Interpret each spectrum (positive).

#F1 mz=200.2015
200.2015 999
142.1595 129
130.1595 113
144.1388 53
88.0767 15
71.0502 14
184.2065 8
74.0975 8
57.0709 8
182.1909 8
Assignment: Likely formula C12H25NO ([M+H]+, ion C12H26NO+). Confidence 0.98. Retention 10.3 min.
Possible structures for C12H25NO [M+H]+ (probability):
N,N-dibutylbutanamide, CCCCN(CCCC)C(=O)CCC: 17%
4-(dibutylamino)butanal, CCCCN(CCCC)CCCC=O: 7%
something else: 76%
Peaks:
57.0709 C4H9+
71.0502 C4H7O+
74.0975 C4H12N+
88.0767 C4H10NO+
130.1595 C8H20N+ loss of C4H6O
142.1595 C9H20N+ loss of C3H6O
144.1388 C8H18NO+ loss of C4H8
182.1909 C12H24N+ loss of H2O
200.2015 precursor

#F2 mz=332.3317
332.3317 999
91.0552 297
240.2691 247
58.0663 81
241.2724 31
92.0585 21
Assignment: [M]+ of C23H42N: Benzyl-dimethyl-tetradecylammonium, CCCCCCCCCCCCCC[N+](C)(C)Cc1ccccc1, or an isomer much like it. Confidence 0.97. Retention 11.7 min.
Possible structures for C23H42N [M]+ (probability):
Benzyl-dimethyl-tetradecylammonium, CCCCCCCCCCCCCC[N+](C)(C)Cc1ccccc1: 97%
something else: 3%
Peaks:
58.0663 C3H8N+
91.0552 C7H7+
240.2691 C16H34N+ loss of C7H8
332.3317 precursor

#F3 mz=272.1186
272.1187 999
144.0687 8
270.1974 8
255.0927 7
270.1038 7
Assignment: Likely formula C18H13N3 ([M+H]+, ion C18H14N3+). Confidence 0.99. Retention 12.1 min.
Possible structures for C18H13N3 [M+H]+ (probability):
N-quinolin-8-ylquinolin-8-amine, c1cnc2c(Nc3cccc4cccnc34)cccc2c1: 33%
N-isoquinolin-5-ylisoquinolin-5-amine, c1cc(Nc2cccc3cnccc23)c2ccncc2c1: 6%
N-isoquinolin-6-ylisoquinolin-6-amine, c1cc2cc(Nc3ccc4cnccc4c3)ccc2cn1: 3%
something else: 58%
Peaks:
144.0687 C9H8N2+•
255.0927 C18H11N2+ loss of NH3
272.1187 precursor

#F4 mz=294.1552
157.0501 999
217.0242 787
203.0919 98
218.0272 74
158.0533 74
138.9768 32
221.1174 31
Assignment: C12H20O7, seen as [M+NH4]+; assigned to Triethyl citrate, CCOC(=O)CC(O)(CC(=O)OCC)C(=O)OCC. Likely class: Carboxylic acids and derivatives. Confidence 0.96. Retention 10.8 min.
Possible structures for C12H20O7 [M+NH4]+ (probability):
Triethyl citrate, CCOC(=O)CC(O)(CC(=O)OCC)C(=O)OCC: 96%
something else: 4%
Peaks:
203.0919 C9H15O5+ loss of C3H9NO2

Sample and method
Sample origin: Homo sapiens
MS platform: Q Exactive
Study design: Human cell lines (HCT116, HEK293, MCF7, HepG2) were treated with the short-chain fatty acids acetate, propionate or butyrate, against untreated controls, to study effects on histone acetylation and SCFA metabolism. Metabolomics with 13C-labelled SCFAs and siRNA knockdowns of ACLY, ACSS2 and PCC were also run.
Material: cultured cells
Project: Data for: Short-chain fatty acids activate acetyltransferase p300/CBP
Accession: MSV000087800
